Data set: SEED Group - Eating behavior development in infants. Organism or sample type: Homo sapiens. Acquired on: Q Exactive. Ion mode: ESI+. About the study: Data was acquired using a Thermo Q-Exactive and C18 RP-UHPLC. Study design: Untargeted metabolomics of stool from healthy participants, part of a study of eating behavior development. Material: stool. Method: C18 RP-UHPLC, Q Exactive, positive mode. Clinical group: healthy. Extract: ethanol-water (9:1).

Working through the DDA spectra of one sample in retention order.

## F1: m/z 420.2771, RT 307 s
55.0547=12 (C4H7+);
57.0703=16 (C4H9+);
67.0545=14 (C5H7+);
69.0701=36 (C5H9+);
71.0858=12 (C5H11+);
81.0700=31 (C6H9+);
83.0856=39 (C6H11+);
88.0393=15 (C3H6NO2+);
93.0698=10 (C7H9+);
95.0855=32 (C7H11+);
97.1011=40 (C7H13+);
107.0855=12 (C8H11+);
109.1011=21 (C8H13+);
111.1167=19 (C8H15+);
119.0854=11 (C9H11+);
120.0113=30 (C3H6NO2S+);
121.1011=12;
122.0269=28 (C3H8NO2S+);
123.1167=13 (C9H15+);
125.1324=7 (C9H17+);
133.1011=17;
135.1167=10 (C10H15+);
147.1168=12 (C11H15+);
149.1325=10 (C11H17+);
161.1324=13 (C12H17+);
163.1480=8 (C12H19+);
165.1273=7 (C11H17O+);
175.1481=9 (C13H19+);
179.1428=7 (C12H19O+);
245.2261=25 (C18H29+);
263.2365=27 (C18H31O+);
295.2088=9 (C18H31OS+);
299.2569=8 (C18H35O3+);
356.2615=16 (C20H38NO2S+ (CH2O2 + H2O lost));
402.2672=100 (C21H40NO4S+ (H2O lost));
403.2715=10
Interpretation: Ion C21H42NO5S+, likely [M+H]+ of C21H41NO5S; structure open. (p = 0.98)

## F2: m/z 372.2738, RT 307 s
60.0812=15 (C3H10N+);
67.0545=12 (C5H7+);
69.0702=6 (C5H9+);
81.0700=24 (C6H9+);
83.0856=7 (C6H11+);
85.0285=18 (C4H5O2+);
89.0597=10;
95.0855=99 (C7H11+);
96.0888=4;
109.1012=25 (C8H13+);
119.0854=3;
133.0860=5;
144.1019=5 (C7H14NO2+);
145.0494=3;
151.1481=27 (C11H19+);
169.1587=26 (C11H21O+);
313.2003=6 (C17H29O5+ (C3H9N lost));
372.2745=100 (C20H38NO5+ precursor)
Interpretation: Ion formula C20H38NO5+; adduct and structure open. (p = 0.94)

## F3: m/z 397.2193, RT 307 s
55.0546=3 (C4H7+);
57.0339=3 (C3H5O+);
57.0703=2 (C4H9+);
67.0546=6 (C5H7+);
69.0702=6 (C5H9+);
71.0493=2 (C4H7O+);
79.0543=6 (C6H7+);
81.0700=15 (C6H9+);
83.0856=4 (C6H11+);
84.0810=2;
85.0648=5 (C5H9O+);
93.0699=11 (C7H9+);
95.0855=43 (C7H11+);
96.0887=2;
97.1012=3 (C7H13+);
99.0804=7 (C6H11O+);
105.0697=2 (C8H9+);
107.0855=12 (C8H11+);
109.1011=7 (C8H13+);
113.0960=25 (C7H13O+);
121.1011=10;
123.1167=4 (C9H15+);
135.1167=13 (C10H15+);
139.1118=2 (C9H15O+);
149.1326=2 (C11H17+);
159.1170=2 (C12H15+);
177.1637=10 (C13H21+);
195.1742=6 (C13H23O+);
217.1564=6 (C13H22NaO+);
268.1902=2;
277.1424=2 (C16H21O4+);
277.1765=16 (C15H26NaO3+);
337.1613=7 (C16H26NaO6+ (C3H8O lost));
337.1978=45 (C17H30NaO5+ (C2H4O2 lost));
338.2014=3;
397.2210=100 (C19H34NaO7+ precursor)
Interpretation: Ion C19H34NaO7+, likely [M+Na]+ of C19H34O7; structure open. (p = 0.93)

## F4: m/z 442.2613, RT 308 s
55.0547=19 (C4H7+);
67.0545=57 (C5H7+);
69.0702=29 (C5H9+);
79.0543=40 (C6H7+);
81.0700=100 (C6H9+);
88.0393=51 (C3H6NO2+);
91.0542=64 (C7H7+);
93.0699=68 (C7H9+);
95.0491=28 (C6H7O+);
95.0855=94 (C7H11+);
105.0698=89 (C8H9+);
107.0856=42 (C8H11+);
109.1011=27 (C8H13+);
117.0697=39 (C9H9+);
119.0855=58 (C9H11+);
121.1012=30;
122.0269=24 (C3H8NO2S+);
123.0804=37 (C8H11O+);
129.0696=20 (C10H9+);
131.0855=52 (C10H11+);
133.1011=30;
135.0802=19 (C9H11O+);
143.0856=20 (C11H11+);
145.1011=62 (C11H13+);
147.1168=20 (C11H15+);
153.0368=20 (C8H9OS+);
159.1169=24 (C12H15+);
161.1325=26 (C12H17+);
175.1479=29 (C13H19+);
183.1168=41 (C14H15+);
201.1636=21 (C15H21+);
203.1430=28 (C14H19O+);
260.0947=39 (C11H18NO4S+);
267.2105=29 (C20H27+);
303.2312=61 (C20H31O2+);
424.2512=65 (C23H38NO4S+ (H2O lost))
Interpretation: Ion C23H40NO5S+, likely [M+H]+ of C23H39NO5S; structure open. (p = 0.78)

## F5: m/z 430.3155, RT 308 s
55.0547=3 (C4H7+);
57.0703=7 (C4H9+);
60.0812=17 (C3H10N+);
67.0546=11 (C5H7+);
69.0702=7 (C5H9+);
71.0858=7 (C5H11+);
79.0543=5 (C6H7+);
81.0700=13 (C6H9+);
83.0493=2 (C5H7O+);
83.0856=6 (C6H11+);
85.0285=29 (C4H5O2+);
85.1011=2 (C6H13+);
93.0698=8 (C7H9+);
95.0855=18 (C7H11+);
97.0648=6 (C6H9O+);
97.1011=6 (C7H13+);
107.0855=9 (C8H11+);
109.1012=19 (C8H13+);
111.1168=3 (C8H15+);
121.1011=29;
123.1167=5 (C9H15+);
127.1118=3 (C8H15O+);
135.1167=20 (C10H15+);
141.1272=5 (C9H17O+);
144.1019=7 (C7H14NO2+);
145.0495=5 (C6H9O4+);
149.1326=6 (C11H17+);
155.1428=4 (C10H19O+);
191.1793=18 (C14H23+);
205.1952=3 (C15H25+);
209.1899=9 (C14H25O+);
223.2055=3 (C15H27O+);
251.2002=3 (C16H27O2+);
353.2325=10 (C20H33O5+ (C3H11NO lost));
403.1466=2;
430.3176=100 (C23H44NO6+ precursor)
Interpretation: [M+H]+ of CAR 16:1;O2, C23H43NO6 (rule-based lipid annotation). Only the carbons, unsaturation and extra oxygens of the chain are known.

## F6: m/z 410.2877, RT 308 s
60.0812=6 (C3H10N+);
67.0544=3;
69.0702=3;
81.0700=7 (C6H9+);
85.0285=40 (C4H5O2+);
86.0318=9;
91.0542=3;
93.0698=4;
95.0856=6 (C7H11+);
105.0699=4 (C8H9+);
107.0103=4;
107.0855=4 (C8H11+);
109.1011=5 (C8H13+);
114.0661=10;
119.0857=5 (C9H11+);
133.1011=3;
135.1166=3;
145.0496=5 (C6H9O4+);
147.1171=3;
149.1330=4;
171.1379=60 (C10H19O2+);
172.1413=4;
189.1636=3;
267.1931=5;
289.1779=3;
339.2685=4;
349.1992=5;
350.2003=3;
351.2144=100;
352.2176=9;
356.2946=10;
357.2984=6;
410.2906=12 (C23H40NO5+ precursor)
Interpretation: CAR 16:3;O, C23H39NO5, [M+H]+; acylcarnitine by its class-specific fragments.

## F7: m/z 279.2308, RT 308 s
55.0546=12 (C4H7+);
56.9652=11;
57.0703=10 (C4H9+);
67.0545=57 (C5H7+);
69.0702=20 (C5H9+);
71.0858=17 (C5H11+);
79.0541=11 (C6H7+);
81.0700=100 (C6H9+);
83.0857=15 (C6H11+);
84.9598=10;
93.0698=21 (C7H9+);
95.0855=97 (C7H11+);
98.9753=23;
105.0697=10 (C8H9+);
107.0855=19 (C8H11+);
109.1012=39 (C8H13+);
116.9859=21;
121.1011=18;
123.1168=24 (C9H15+);
124.0868=14;
131.0853=13 (C10H11+);
134.9964=21;
135.1167=14 (C10H15+);
137.1326=15 (C10H17+);
145.1012=12 (C11H13+);
147.1163=14 (C11H15+);
149.0234=11;
149.1325=10 (C11H17+);
155.0381=10;
156.0115=12;
159.1167=10;
173.0483=12;
173.1328=11;
199.1689=17 (C12H23O2+ (C6H8 lost));
204.0440=21;
279.2312=33 (C18H31O2+ precursor)
Interpretation: Ion formula C18H31O2+; adduct and structure open. Class: Fatty Acyls. (p = 1.00)

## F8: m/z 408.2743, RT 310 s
57.0339=5 (C3H5O+);
60.0812=12 (C3H10N+);
85.0284=100 (C4H5O2+);
144.1018=5 (C7H14NO2+);
145.0494=14 (C6H9O4+);
171.1379=37 (C10H19O2+);
408.2743=35 (C23H38NO5+ precursor)
Interpretation: Level 3: CAR 16:4;O | C23H37NO5 | [M+H]+. Only the carbons, unsaturation and extra oxygens of the chain are known.

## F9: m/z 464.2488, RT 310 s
67.0545=4 (C5H7+);
69.0701=4;
81.0700=4 (C6H9+);
91.0542=19 (C7H7+);
93.0698=3;
105.0698=25 (C8H9+);
119.0854=25 (C9H11+);
147.1167=100 (C11H15+);
148.1200=5
Interpretation: Ion C21H38NO10+, likely [M+NH4]+ of C21H34O10; structure open. Class: Carboxylic acids and derivatives. (p = 0.95)

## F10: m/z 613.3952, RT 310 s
67.0546=7 (C5H7+);
81.0700=28 (C6H9+);
89.0597=9 (C4H9O2+);
93.0698=10 (C7H9+);
95.0855=22 (C7H11+);
105.0699=7 (C8H9+);
107.0855=14 (C8H11+);
109.1012=21 (C8H13+);
119.0855=9 (C9H11+);
121.1011=12;
123.1168=10 (C9H15+);
131.0854=6 (C10H11+);
133.1011=11;
135.1167=13 (C10H15+);
141.0182=66 (C6H5O4+);
145.1012=7 (C11H13+);
147.1168=14 (C11H15+);
148.0757=13;
149.1326=12 (C11H17+);
159.0286=7 (C6H7O5+);
159.1168=7 (C12H15+);
161.1325=13 (C12H17+);
163.1482=11 (C12H19+);
175.1482=11 (C13H19+);
189.1639=10 (C14H21+);
201.1636=11 (C15H21+);
203.1795=11 (C15H23+);
215.1796=14 (C16H23+);
229.1949=7 (C17H25+);
243.2107=8 (C18H27+);
255.2103=15 (C19H27+);
257.2262=7 (C19H29+);
283.2416=7 (C21H31+);
365.3205=26;
383.3310=100 (C27H43O+);
384.3341=11
Interpretation: Ion C33H57O10+, likely [M+H]+ of C33H56O10; structure open. Class: Steroids and steroid derivatives. (p = 0.96)

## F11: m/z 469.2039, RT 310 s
67.0546=6 (C5H7+);
69.0702=5 (C5H9+);
79.0544=6 (C6H7+);
81.0700=8 (C6H9+);
83.0105=3;
91.0542=29 (C7H7+);
93.0698=5 (C7H9+);
105.0698=38 (C8H9+);
119.0855=36 (C9H11+);
133.0647=5 (C9H9O+);
147.1168=100 (C11H15+);
148.1201=8;
165.1273=4;
171.1379=22 (C10H19O2+);
289.1405=6 (C15H22NaO4+);
349.1617=16 (C17H26NaO6+);
408.2066=4;
409.1823=52 (C19H30NaO8+ (C2H4O2 lost));
410.1865=4;
469.2029=71 (C21H34NaO10+ precursor)
Interpretation: Ion C21H34NaO10+, likely [M+Na]+ of C21H34O10; structure open. Class: Carboxylic acids and derivatives. (p = 0.93)

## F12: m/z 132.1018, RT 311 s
56.9652=10;
60.0448=7 (C2H6NO+ (C4H8O lost));
69.0701=5 (C5H9+ (CH5NO2 lost));
79.0180=15;
86.0965=100 (C5H12N+ (CH2O2 lost));
88.0231=59;
97.0284=13;
99.0032=4;
122.0192=8
Interpretation: Ion formula C6H14NO2+; adduct and structure open. Class: Carboxylic acids and derivatives. May be an in-source fragment. (p = 1.00)

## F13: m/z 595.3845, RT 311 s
67.0545=6 (C5H7+);
69.0702=10 (C5H9+);
81.0700=25 (C6H9+);
89.0598=15;
93.0698=10 (C7H9+);
95.0855=26 (C7H11+);
105.0700=9 (C8H9+);
107.0855=16 (C8H11+);
109.1012=36 (C8H13+);
119.0856=11 (C9H11+);
121.1012=17;
123.1168=12 (C9H15+);
127.1117=27 (C8H15O+);
133.0861=10;
133.1012=14;
135.1167=22 (C10H15+);
141.0182=37 (C6H5O4+);
145.1012=10 (C11H13+);
147.1169=18 (C11H15+);
149.1325=15 (C11H17+);
159.1169=12 (C12H15+);
161.1325=25 (C12H17+);
163.1481=16 (C12H19+);
175.1482=16 (C13H19+);
177.1637=17 (C13H21+);
187.1480=10 (C14H19+);
189.1638=13 (C14H21+);
201.1635=16 (C15H21+);
203.1797=14 (C15H23+);
215.1796=16 (C16H23+);
229.1951=7 (C17H25+);
255.2104=15 (C19H27+);
365.3203=50 (C27H41+);
383.3311=100 (C27H43O+);
384.3341=9;
401.3404=6 (C27H45O2+)
Interpretation: Ion formula C33H55O9+; adduct and structure open. Class: Steroids and steroid derivatives. (p = 0.99)

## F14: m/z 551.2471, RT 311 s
67.0546=12 (C5H7+);
71.0495=9 (C4H7O+);
79.0544=14 (C6H7+);
81.0701=17 (C6H9+);
87.0441=8 (C4H7O2+);
89.0597=26 (C4H9O2+);
91.0542=15 (C7H7+);
93.0698=14 (C7H9+);
95.0490=11 (C6H7O+);
95.0855=13 (C7H11+);
105.0699=15 (C8H9+);
107.0855=17 (C8H11+);
117.0700=17 (C9H9+);
119.0856=13 (C9H11+);
121.1013=11;
129.0697=7 (C10H9+);
131.0854=21 (C10H11+);
133.0859=11;
133.1009=10;
143.0852=10 (C11H11+);
145.1012=29 (C11H13+);
147.1165=8 (C11H15+);
149.0959=7 (C10H13O+);
159.1166=11 (C12H15+);
169.1006=8 (C13H13+);
171.1170=17 (C13H15+);
173.1322=9 (C13H17+);
187.1474=9 (C14H19+);
229.1581=8 (C16H21O+);
246.1290=9;
311.1604=20 (C18H24NaO3+);
371.1834=25 (C20H28NaO5+);
431.2035=40 (C22H32NaO7+);
491.2247=67 (C24H36NaO9+ (C2H4O2 lost));
492.2303=8;
551.2457=100 (C26H40NaO11+ precursor)
Interpretation: Ion C26H40NaO11+, likely [M+Na]+ of C26H40O11; structure open. (p = 0.97)

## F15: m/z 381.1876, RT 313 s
67.0545=5 (C5H7+);
69.0702=7 (C5H9+);
81.0700=14 (C6H9+);
83.0492=4 (C5H7O+);
85.0283=4 (C4H5O2+);
93.0699=9 (C7H9+);
95.0855=19 (C7H11+);
105.0697=4 (C8H9+);
107.0856=7 (C8H11+);
109.1013=9 (C8H13+);
119.0854=6 (C9H11+);
121.1011=10;
123.0804=4 (C8H11O+);
135.1172=5 (C10H15+);
137.0960=3 (C9H13O+);
137.1324=11 (C10H17+);
145.1009=4 (C11H13+);
161.1324=6 (C12H17+);
171.1379=11 (C10H19O2+);
172.1418=5;
179.1430=80 (C12H19O+);
180.1459=3;
201.1258=5 (C12H18NaO+);
205.1222=10 (C13H17O2+);
239.1638=6 (C14H23O3+);
253.1943=3;
261.1458=44 (C14H22NaO3+);
269.1891=4;
271.2051=4;
299.1377=3;
321.1673=76 (C16H26NaO5+ (C2H4O2 lost));
321.2025=5;
321.2408=5;
322.1709=6;
363.3042=5;
381.1873=100 (C18H30NaO7+ precursor)
Interpretation: Ion C18H30NaO7+, likely [M+Na]+ of C18H30O7; structure open. (p = 0.97)

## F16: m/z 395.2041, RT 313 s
57.0704=3;
67.0545=5 (C5H7+);
71.0494=3;
79.0544=6 (C6H7+);
81.0700=15 (C6H9+);
85.0285=4;
85.0644=4;
91.0542=7 (C7H7+);
93.0699=13 (C7H9+);
95.0856=14 (C7H11+);
105.0699=14 (C8H9+);
107.0856=10 (C8H11+);
109.1010=7 (C8H13+);
111.0805=3;
119.0855=16 (C9H11+);
121.1013=7;
123.1168=7 (C9H15+);
133.1012=26;
135.1167=20 (C10H15+);
147.1168=6 (C11H15+);
149.1329=4 (C11H17+);
151.1119=11 (C10H15O+);
171.1380=45 (C10H19O2+);
175.1481=32 (C13H19+);
193.1587=9 (C13H21O+);
196.1699=6;
215.1407=7 (C13H20NaO+);
253.1792=4 (C15H25O3+);
275.1255=10 (C14H20NaO4+);
275.1615=34 (C15H24NaO3+);
275.1970=7 (C16H28NaO2+);
335.1459=18 (C16H24NaO6+ (C3H8O lost));
335.1827=97 (C17H28NaO5+ (C2H4O2 lost));
335.2195=18;
336.1862=7;
395.2041=100 (C19H32NaO7+ precursor)
Interpretation: Ion C19H32NaO7+, likely [M+Na]+ of C19H32O7; structure open. (p = 0.98)

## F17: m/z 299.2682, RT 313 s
72.0446=4 (C3H6NO+);
81.0700=4;
86.0965=38 (C5H12N+);
95.0854=4;
128.1069=44 (C7H14NO+);
133.0648=4;
134.0680=3;
145.1335=100 (C7H17N2O+);
163.1479=5 (C12H19+);
240.2320=7 (C15H30NO+ (C2H5NO lost));
257.2585=6 (C15H33N2O+ (C2H2O lost));
299.2685=31 (C17H35N2O2+ precursor)
Interpretation: Ion C17H35N2O2+, likely [M+H]+ of C17H34N2O2; structure open. Class: Carboximidic acids and derivatives. (p = 0.98).
Chance of each structure for C17H34N2O2 [M+H]+: CCCCCCCCCC(=O)NCCCCCNC(C)=O (in silico), p=22%; none of these, p=78%

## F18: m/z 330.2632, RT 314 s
60.0812=10 (C3H10N+);
71.0858=4;
85.0285=100 (C4H5O2+);
85.1012=4 (C6H13+);
271.1900=11 (C15H27O4+ (C3H9N lost));
330.2635=38 (C18H36NO4+ precursor)
Interpretation: Fragments are those of a acylcarnitine. Mass fits CAR 11:0, C18H35NO4, as [M+H]+. Branching and the place of the chain on the backbone are not determined.
